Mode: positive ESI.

Scan(spectrum_id=1, precursor=518.3836, charge="1+", ce=27.5, mass_to_charge=[67.0549, 69.0706, 79.0549, 81.0705, 91.0548, 93.0703, 95.0860, 105.0702, 107.0858, 109.1014, 119.0857, 121.1014, 133.1012, 145.1010, 147.1167, 149.1322, 159.1168, 161.1323], rel_int=[29, 20, 29, 100, 30, 68, 71, 56, 51, 40, 50, 55, 23, 33, 30, 27, 34, 23], assignment=["C5H7+", "C5H9+", "C6H7+", "C6H9+", "C7H7+", "C7H9+", "C7H11+", "C8H9+", "C8H11+", "C8H13+", "C9H11+", "C9H13+", "C10H13+", "C11H13+", "C11H15+", "C11H17+", "C12H15+", "C12H17+"])
ID: Composition C31H52NO5+; not identified further.

Scan(spectrum_id=2, precursor=519.1126, charge="1+", ce=27.5, mass_to_charge=[69.0342, 81.0704, 85.0289, 91.0542, 93.0702, 95.0859, 97.0288, 105.0702, 107.0857, 109.1014, 119.0856, 121.0285, 121.1011, 127.0389, 157.0494, 217.0703, 229.0491, 303.0494], rel_int=[34, 10, 11, 6, 7, 6, 95, 7, 6, 5, 7, 5, 6, 5, 27, 8, 5, 100], assignment=["C4H5O+", "C6H9+", "C4H5O2+", "C7H7+", "C7H9+", "C7H11+", "C5H5O2+", "C8H9+", "C8H11+", "C8H13+", "C9H11+", "C7H5O2+", "C9H13+", "C6H7O3+", "C7H9O4+", "C9H13O6+", "C13H9O4+", "C15H11O7+"])
ID: Likely formula C24H22O13 ([M+H]+, ion C24H23O13+). Likely class: Flavonoids.

Scan(spectrum_id=3, precursor=519.3311, charge="1+", ce=27.5, mass_to_charge=[81.0704, 93.0703, 95.0860, 105.0701, 107.0859, 109.1014, 119.0857, 121.1012, 131.0856, 133.1010, 145.1010, 189.1635, 203.1792, 437.3058, 455.3146, 473.3263, 483.3103, 519.3335], rel_int=[74, 61, 94, 72, 85, 49, 100, 53, 49, 60, 55, 47, 50, 49, 45, 75, 58, 45], assignment=["C6H9+", "C7H9+", "C7H11+", "C8H9+", "C8H11+", "C8H13+", "C9H11+", "C9H13+", "C10H11+", "C10H13+", "C11H13+", "C14H21+", "", "", "C29H43O4+ loss of CH2O2 + H2O", "", "C30H43O5+ loss of 2 H2O", "precursor"])
ID: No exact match. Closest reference: Platicodigenin, CC1(C)CCC2(C(=O)O)C(O)CC3(C)C(=CCC4C5(C)CC(O)C(O)C(CO)(CO)C5CCC43C)C2C1 ([M+H]+ 521.3473), shifted by -2.0157 (-H2). 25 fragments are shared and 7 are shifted. Ion C30H47O7+, neutral C30H46O7. The scaffold is a hypothesis.

Scan(spectrum_id=4, precursor=520.2748, charge="1+", ce=27.5, mass_to_charge=[71.0499, 81.0705, 91.0547, 93.0704, 95.0859, 105.0702, 107.0859, 109.1013, 119.0857, 121.1015, 125.0962, 133.1012, 143.1065, 147.1166, 149.1324, 167.1430, 191.1430, 219.1742], rel_int=[30, 25, 15, 26, 37, 41, 32, 17, 17, 18, 27, 74, 44, 31, 30, 100, 15, 56], assignment=["C4H7O+", "C6H9+", "C7H7+", "C7H9+", "C7H11+", "C8H9+", "C8H11+", "C8H13+", "C9H11+", "C9H13+", "C8H13O+", "C10H13+", "C8H15O2+", "C11H15+", "C11H17+", "C11H19O+", "C13H19O+", "C15H23O+"])
ID: Likely formula C24H38O11 ([M+NH4]+, ion C24H42NO11+).

Scan(spectrum_id=5, precursor=520.2749, charge="1+", ce=27.5, mass_to_charge=[69.0341, 73.0290, 85.0290, 95.0861, 97.0288, 105.0702, 107.0858, 119.0856, 131.0855, 133.1011, 145.1011, 147.0440, 147.1167, 167.1430, 173.1325, 175.1481, 191.1428, 219.1741], rel_int=[17, 17, 32, 17, 22, 43, 20, 28, 21, 57, 17, 23, 90, 25, 43, 39, 100, 21], assignment=["C4H5O+", "C3H5O2+", "C4H5O2+", "C7H11+", "C5H5O2+", "C8H9+", "C8H11+", "C9H11+", "C10H11+", "C10H13+", "C11H13+", "C9H7O2+", "C11H15+", "C11H19O+", "C13H17+", "C13H19+", "C13H19O+", "C15H23O+"])
ID: Likely formula C24H38O11 ([M+NH4]+, ion C24H42NO11+).
Structure candidates for C24H38O11 [M+NH4]+, most likely first: CC(=O)C=CC1=C(C)C(OC2OC(COC3OCC(O)C(O)C3O)C(O)C(O)C2O)CCC1(C)C (11%) | CC(=O)C=CC1=C(C)CC(OC2OC(COC3OCC(O)C(O)C3O)C(O)C(O)C2O)CC1(C)C (in silico) (4%) | CC(=O)C=CC1=C(C)C(OC2OC(COC3OC(CO)C(O)C3O)C(O)C(O)C2O)CCC1(C)C (3%) | something else (82%)

Scan(spectrum_id=6, precursor=520.3255, charge="1+", ce=27.5, mass_to_charge=[93.0703, 95.0859, 105.0701, 107.0858, 119.0857, 121.1013, 131.0854, 133.1010, 145.1010, 147.1166, 157.1010, 159.1167, 161.0959, 171.1166, 379.2628, 407.2574, 425.2668, 485.3265], rel_int=[36, 62, 60, 40, 49, 37, 49, 47, 60, 43, 50, 49, 37, 37, 100, 51, 63, 36], assignment=["C7H9+", "C7H11+", "C8H9+", "C8H11+", "C9H11+", "C9H13+", "C10H11+", "C10H13+", "C11H13+", "C11H15+", "C12H13+", "C12H15+", "C11H13O+", "C13H15+", "C26H35O2+", "C27H35O3+", "", ""])
ID: Likely formula C29H42O7 ([M+NH4]+, ion C29H46NO7+).

Scan(spectrum_id=7, precursor=520.3263, charge="1+", ce=27.5, mass_to_charge=[81.0704, 93.0703, 95.0859, 105.0701, 107.0858, 119.0857, 131.0854, 133.1010, 145.1010, 147.1167, 157.1010, 159.1167, 171.1167, 325.2156, 343.2263, 379.2626, 407.2575, 425.2686], rel_int=[29, 33, 41, 51, 35, 38, 39, 36, 45, 40, 50, 40, 30, 54, 100, 67, 34, 34], assignment=["C6H9+", "C7H9+", "C7H11+", "C8H9+", "C8H11+", "C9H11+", "C10H11+", "C10H13+", "C11H13+", "C11H15+", "C12H13+", "C12H15+", "C13H15+", "C22H29O2+", "C22H31O3+", "C26H35O2+", "C27H35O3+", "C27H37O4+ loss of C2H9NO3"])
ID: Likely formula C29H42O7 ([M+NH4]+, ion C29H46NO7+).

Scan(spectrum_id=8, precursor=520.3389, charge="1+", ce=27.5, mass_to_charge=[60.0815, 67.0549, 71.0736, 81.0703, 86.0969, 95.0859, 98.9845, 104.1072, 124.9997, 184.0730, 502.3280, 520.3387], rel_int=[16, 3, 5, 3, 52, 2, 4, 96, 29, 100, 9, 41], assignment=["C3H10N+", "", "", "", "C5H12N+", "", "", "C5H14NO+", "C2H6O4P+", "C5H15NO4P+", "C26H49NO6P+ loss of H2O", "precursor"])
ID: Fragments are those of a lysophosphatidylcholine. Mass fits LPC 18:2, C26H50NO7P, as [M+H]+.

Scan(spectrum_id=9, precursor=520.3392, charge="1+", ce=27.5, mass_to_charge=[60.0815, 71.0736, 86.0969, 98.9845, 104.1073, 124.9998, 184.0731, 520.3392], rel_int=[6, 3, 29, 2, 3, 19, 100, 4], assignment=["C3H10N+", "", "C5H12N+", "", "", "C2H6O4P+", "C5H15NO4P+", "precursor"])
ID: Lipid: LPC 18:2 (C26H50NO7P, [M+H]+). The chain is known only by its carbons and double bonds.

Scan(spectrum_id=10, precursor=520.3627, charge="1+", ce=27.5, mass_to_charge=[81.0704, 95.0859, 105.0702, 107.0858, 119.0857, 131.0855, 133.1011, 145.1010, 147.1167, 157.1012, 159.1167, 161.1323, 173.1324, 175.1480, 187.1479, 379.2991, 407.2939, 425.3046], rel_int=[33, 41, 46, 42, 51, 35, 76, 57, 35, 40, 50, 33, 74, 60, 40, 60, 78, 100], assignment=["C6H9+", "C7H11+", "C8H9+", "C8H11+", "C9H11+", "C10H11+", "C10H13+", "C11H13+", "C11H15+", "C12H13+", "C12H15+", "C12H17+", "C13H17+", "C13H19+", "C14H19+", "C27H39O+", "C28H39O2+", "C28H41O3+ loss of C2H9NO3"])
ID: Composition C30H50NO6+; not identified further.

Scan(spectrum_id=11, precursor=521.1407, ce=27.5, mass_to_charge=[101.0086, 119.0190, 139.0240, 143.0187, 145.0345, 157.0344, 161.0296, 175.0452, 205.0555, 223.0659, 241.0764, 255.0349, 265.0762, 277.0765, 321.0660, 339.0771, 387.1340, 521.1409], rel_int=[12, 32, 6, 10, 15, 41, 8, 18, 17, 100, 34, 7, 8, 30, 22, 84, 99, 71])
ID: Unknown.

Scan(spectrum_id=12, precursor=521.1646, charge="1+", ce=27.5, mass_to_charge=[59.0499, 67.0186, 69.0341, 81.0704, 85.0289, 87.0445, 97.0288, 119.0494, 127.0390, 145.0493, 147.0438, 153.0180, 171.0285, 195.0284, 231.0858, 273.0752, 315.0854, 381.0959], rel_int=[5, 6, 4, 4, 7, 5, 9, 4, 7, 5, 14, 85, 51, 10, 4, 100, 4, 4], assignment=["C3H7O+", "C4H3O+", "C4H5O+", "", "C4H5O2+", "C4H7O2+", "C5H5O2+", "", "C6H7O3+", "C6H9O4+", "C9H7O2+", "C7H5O4+", "C7H7O5+", "C9H7O5+", "", "C15H13O5+", "C17H15O6+", ""])
ID: Composition C25H29O12+; not identified further. Likely class: Flavonoids.

Scan(spectrum_id=13, precursor=521.1857, charge="1+", ce=27.5, mass_to_charge=[81.0342, 89.0391, 103.0545, 109.1015, 117.0337, 131.0491, 137.0960, 145.0283, 149.0595, 161.0598, 163.0752, 165.0908, 177.0545, 207.0648, 321.0963, 339.1078], rel_int=[2, 4, 14, 3, 14, 29, 5, 40, 5, 4, 9, 4, 100, 4, 2, 5], assignment=["", "C7H5+", "C8H7+", "", "C8H5O+", "C9H7O+", "C9H13O+", "C9H5O2+", "C9H9O2+", "C10H9O2+", "C10H11O2+", "C10H13O2+", "C10H9O3+", "C11H11O4+", "", "C16H19O8+"])
ID: Composition C22H33O14+; not identified further. Likely class: Fatty Acyls.

Scan(spectrum_id=14, precursor=521.1859, charge="1+", ce=27.5, mass_to_charge=[89.0391, 103.0546, 117.0336, 131.0493, 145.0283, 149.0596, 177.0545, 321.0954, 339.1077], rel_int=[4, 2, 14, 3, 42, 5, 100, 3, 5], assignment=["", "", "C8H5O+", "", "C9H5O2+", "C9H9O2+", "C10H9O3+", "", "C16H19O8+"])
ID: Composition C22H33O14+; not identified further. Likely class: Fatty Acyls.

Scan(spectrum_id=15, precursor=521.3472, charge="1+", ce=27.5, mass_to_charge=[81.0705, 93.0703, 95.0859, 99.0809, 105.0701, 107.0858, 109.1014, 119.0856, 121.1013, 133.1012, 147.0439, 185.1323, 193.1586, 197.0806, 203.1428, 323.2215, 457.3307, 475.3415], rel_int=[20, 17, 18, 21, 19, 20, 17, 34, 15, 20, 45, 27, 34, 15, 42, 23, 100, 94], assignment=["C6H9+", "C7H9+", "C7H11+", "C6H11O+", "C8H9+", "C8H11+", "C8H13+", "C9H11+", "C9H13+", "C10H13+", "C9H7O2+", "C14H17+", "C13H21O+", "C10H13O4+", "C14H19O+", "C19H31O4+", "C29H45O4+ loss of CH2O2 + H2O", "C29H47O5+ loss of CH2O2"])
ID: Composition C30H49O7+; not identified further.
Structure candidates for C30H48O7 [M+H]+, most likely first: Platicodigenin, CC1(C)CCC2(C(=O)O)C(O)CC3(C)C(=CCC4C5(C)CC(O)C(O)C(CO)(CO)C5CCC43C)C2C1 (13%) | something else (87%)

Scan(spectrum_id=16, precursor=521.3830, charge="1+", ce=27.5, mass_to_charge=[55.0550, 57.0707, 67.0549, 69.0706, 79.0548, 81.0340, 81.0705, 83.0861, 91.0547, 93.0703, 95.0495, 95.0860, 97.1016, 105.0701, 193.1222, 211.1326, 237.2209, 521.3830], rel_int=[29, 12, 17, 29, 15, 18, 19, 28, 20, 11, 10, 10, 17, 12, 17, 20, 10, 100], assignment=["C4H7+", "C4H9+", "C5H7+", "C5H9+", "C6H7+", "C5H5O+", "C6H9+", "C6H11+", "C7H7+", "C7H9+", "C6H7O+", "C7H11+", "C7H13+", "C8H9+", "C12H17O2+", "C12H19O3+", "C16H29O+", "precursor"])
ID: Composition C31H53O6+; not identified further.

Scan(spectrum_id=17, precursor=522.2176, charge="1+", ce=27.5, mass_to_charge=[85.0290, 103.0545, 131.0491, 147.0438, 163.0389, 163.0751, 177.0544], rel_int=[4, 30, 100, 3, 2, 61, 4], assignment=["", "C8H7+", "C9H7O+", "", "", "C10H11O2+", ""])
ID: Likely formula C22H32O13 ([M+NH4]+, ion C22H36NO13+).

Scan(spectrum_id=18, precursor=522.2907, charge="1+", ce=27.5, mass_to_charge=[67.0549, 81.0705, 85.0652, 93.0704, 95.0859, 99.0808, 105.0702, 107.0858, 109.1014, 119.0857, 133.1011, 135.1168, 137.0960, 163.1116, 175.1479, 193.1586, 203.1792, 221.1899], rel_int=[8, 20, 7, 15, 9, 78, 15, 16, 21, 20, 33, 28, 10, 16, 9, 100, 14, 14], assignment=["C5H7+", "C6H9+", "C5H9O+", "C7H9+", "C7H11+", "C6H11O+", "C8H9+", "C8H11+", "C8H13+", "C9H11+", "C10H13+", "C10H15+", "C9H13O+", "C11H15O+", "C13H19+", "C13H21O+", "C15H23+", "C15H25O+"])
ID: Composition C24H44NO11+; not identified further.

Scan(spectrum_id=19, precursor=522.3418, charge="1+", ce=27.5, mass_to_charge=[95.0859, 105.0702, 107.0858, 119.0856, 121.1012, 131.0855, 133.1011, 135.1168, 145.1010, 147.1167, 157.1011, 159.1167, 185.1323, 381.2784, 399.2888, 409.2732, 427.2838, 445.2942], rel_int=[46, 64, 47, 41, 37, 47, 55, 51, 55, 41, 57, 57, 37, 100, 54, 56, 80, 42], assignment=["C7H11+", "C8H9+", "C8H11+", "C9H11+", "C9H13+", "C10H11+", "C10H13+", "C10H15+", "C11H13+", "C11H15+", "C12H13+", "C12H15+", "C14H17+", "C26H37O2+", "C26H39O3+", "C27H37O3+", "C27H39O4+ loss of C2H9NO3", "C27H41O5+ loss of C2H7NO2"])
ID: Likely formula C29H44O7 ([M+NH4]+, ion C29H48NO7+).

Scan(spectrum_id=20, precursor=522.3548, charge="1+", ce=27.5, mass_to_charge=[60.0815, 69.0706, 71.0736, 81.0704, 86.0969, 98.9845, 104.1072, 124.9998, 184.0731, 504.3443, 522.3547], rel_int=[17, 2, 6, 2, 50, 4, 100, 27, 97, 9, 42], assignment=["C3H10N+", "", "", "", "C5H12N+", "", "C5H14NO+", "C2H6O4P+", "C5H15NO4P+", "C26H51NO6P+ loss of H2O", "precursor"])
ID: Fragments are those of a lysophosphatidylcholine. Mass fits LPC 18:1, C26H52NO7P, as [M+H]+. The chain is known only by its carbons and double bonds.

Scan(spectrum_id=21, precursor=522.3548, charge="1+", ce=27.5, mass_to_charge=[60.0815, 71.0736, 86.0969, 98.9845, 104.1072, 124.9999, 184.0731, 522.3539], rel_int=[5, 3, 28, 2, 3, 19, 100, 4], assignment=["C3H10N+", "", "C5H12N+", "", "", "C2H6O4P+", "C5H15NO4P+", "precursor"])
ID: LPC 18:1, C26H52NO7P, [M+H]+; lysophosphatidylcholine by its class-specific fragments.

Scan(spectrum_id=22, precursor=524.2335, charge="1+", ce=27.5, mass_to_charge=[53.0394, 81.0341, 85.0290, 93.0704, 99.0445, 105.0702, 107.0858, 109.0287, 109.1015, 127.0391, 137.0960, 145.1012, 163.1117, 165.0910, 191.1065, 227.1276, 327.1434, 353.1589], rel_int=[4, 24, 3, 5, 3, 5, 11, 100, 7, 6, 21, 4, 9, 22, 6, 4, 57, 7], assignment=["", "C5H5O+", "", "C7H9+", "", "C8H9+", "C8H11+", "C6H5O2+", "C8H13+", "C6H7O3+", "C9H13O+", "", "C11H15O+", "C10H13O2+", "C12H15O2+", "C12H19O4+", "C16H23O7+", ""])
ID: Ion formula probably C22H38NO13+.
Structure candidates, most likely first: CC(=O)OCC1OC(OC(C)=O)C(OC(C)=O)C(C)C1OC1OC(CO)C(O)C(C)C1OC(C)=O as [M+NH4]+ (11%) | COC1CC(OCC2OC(OC)C(OC(C)=O)C(OC(C)=O)C2OC(C)=O)OC(C)C1OC(C)=O as [M+NH4]+ (5%) | CC(=O)NC1C(OCCOCCOCCOCCO)OC(COC(C)=O)C(OC(C)=O)C1OC(C)=O as [M+H]+ (4%) | something else (80%)

Scan(spectrum_id=23, precursor=524.3700, charge="1+", ce=27.5, mass_to_charge=[57.0706, 60.0815, 71.0736, 71.0862, 86.0969, 98.9844, 104.1072, 124.9997, 184.0730, 506.3589, 524.3698], rel_int=[3, 17, 6, 2, 50, 3, 100, 27, 97, 9, 46], assignment=["", "C3H10N+", "", "", "C5H12N+", "", "C5H14NO+", "C2H6O4P+", "C5H15NO4P+", "C26H53NO6P+ loss of H2O", "precursor"])
ID: Lipid: LPC 18:0 (C26H54NO7P, [M+H]+).

Scan(spectrum_id=24, precursor=525.3562, charge="1+", ce=27.5, mass_to_charge=[67.0549, 79.0548, 81.0704, 91.0546, 93.0703, 95.0860, 105.0701, 131.0855, 143.0853, 155.0853, 157.1011, 169.1010, 171.1164, 183.1166, 195.1167, 433.3098, 507.3468, 525.3575], rel_int=[17, 11, 17, 13, 12, 12, 13, 12, 12, 13, 12, 12, 12, 14, 10, 18, 15, 100], assignment=["C5H7+", "C6H7+", "C6H9+", "C7H7+", "C7H9+", "C7H11+", "C8H9+", "C10H11+", "C11H11+", "C12H11+", "C12H13+", "C13H13+", "C13H15+", "C14H15+", "C15H15+", "C30H41O2+ loss of C3H8O3", "C33H47O4+ loss of H2O", "precursor"])
ID: Composition C33H49O5+; not identified further.

Scan(spectrum_id=25, precursor=526.2130, charge="1+", ce=27.5, mass_to_charge=[85.0290, 123.0441, 167.0703], rel_int=[5, 3, 100], assignment=["C4H5O2+", "", "C9H11O3+"])
ID: Likely formula C21H32O14 ([M+NH4]+, ion C21H36NO14+).

Scan(spectrum_id=26, precursor=526.2639, charge="1+", ce=27.5, mass_to_charge=[69.0705, 79.0548, 81.0705, 89.0388, 91.0546, 93.0702, 97.0651, 107.0857, 117.0336, 135.1166, 137.0595, 145.0282, 149.0595, 177.0544, 215.1062, 233.1168, 311.1644, 329.1741], rel_int=[3, 4, 3, 4, 6, 17, 14, 19, 14, 14, 9, 41, 6, 100, 3, 24, 3, 7], assignment=["", "", "", "C7H5+", "C7H7+", "C7H9+", "C6H9O+", "C8H11+", "C8H5O+", "C10H15+", "C8H9O2+", "C9H5O2+", "C9H9O2+", "C10H9O3+", "", "C14H17O3+", "", "C20H25O4+"])
ID: Likely formula C26H36O10 ([M+NH4]+, ion C26H40NO10+).

Scan(spectrum_id=27, precursor=526.2643, charge="1+", ce=27.5, mass_to_charge=[79.0549, 81.0341, 91.0546, 93.0702, 97.0651, 105.0701, 107.0858, 117.0336, 121.0285, 135.1167, 137.0596, 145.0283, 149.0600, 165.0906, 177.0545, 233.1170, 329.1738, 339.1078], rel_int=[5, 5, 7, 16, 17, 5, 20, 12, 6, 13, 9, 36, 5, 6, 100, 20, 6, 8], assignment=["C6H7+", "C5H5O+", "C7H7+", "C7H9+", "C6H9O+", "C8H9+", "C8H11+", "C8H5O+", "C7H5O2+", "C10H15+", "C8H9O2+", "C9H5O2+", "C9H9O2+", "C10H13O2+", "C10H9O3+", "C14H17O3+", "C20H25O4+", "C16H19O8+"])
ID: Likely formula C26H36O10 ([M+NH4]+, ion C26H40NO10+).

Scan(spectrum_id=28, precursor=526.3369, charge="1+", ce=27.5, mass_to_charge=[67.0550, 79.0548, 81.0341, 81.0705, 91.0547, 93.0703, 95.0496, 95.0860, 105.0702, 119.0856, 147.1167, 207.1380, 211.1323, 267.1594, 281.1745, 285.1692, 473.2895, 491.2998], rel_int=[67, 82, 55, 65, 72, 77, 35, 38, 62, 45, 46, 37, 42, 34, 100, 47, 68, 96], assignment=["C5H7+", "C6H7+", "C5H5O+", "C6H9+", "C7H7+", "C7H9+", "C6H7O+", "C7H11+", "C8H9+", "C9H11+", "C11H15+", "C13H19O2+", "C12H19O3+", "C15H23O4+", "C16H25O4+", "C15H25O5+", "C28H41O6+ loss of 2 H2O + NH3", "C28H43O7+ loss of H2O + NH3"])
ID: Likely formula C28H44O8 ([M+NH4]+, ion C28H48NO8+).

Scan(spectrum_id=29, precursor=527.2328, charge="1+", ce=27.5, mass_to_charge=[67.0549, 69.0342, 81.0341, 81.0705, 85.0289, 99.0443, 109.0286, 109.1014, 127.0390, 129.0541, 137.0959, 165.0908, 183.0860, 183.1016, 201.1119, 291.1228, 309.1329, 327.1434], rel_int=[14, 20, 18, 7, 8, 8, 25, 45, 23, 8, 100, 88, 15, 8, 13, 7, 50, 14], assignment=["C5H7+", "C4H5O+", "C5H5O+", "C6H9+", "C4H5O2+", "C5H7O2+", "C6H5O2+", "C8H13+", "C6H7O3+", "C6H9O3+", "C9H13O+", "C10H13O2+", "C6H15O6+", "C10H15O3+", "C10H17O4+", "", "", ""])
ID: Likely formula C22H38O14 ([M+H]+, ion C22H39O14+).
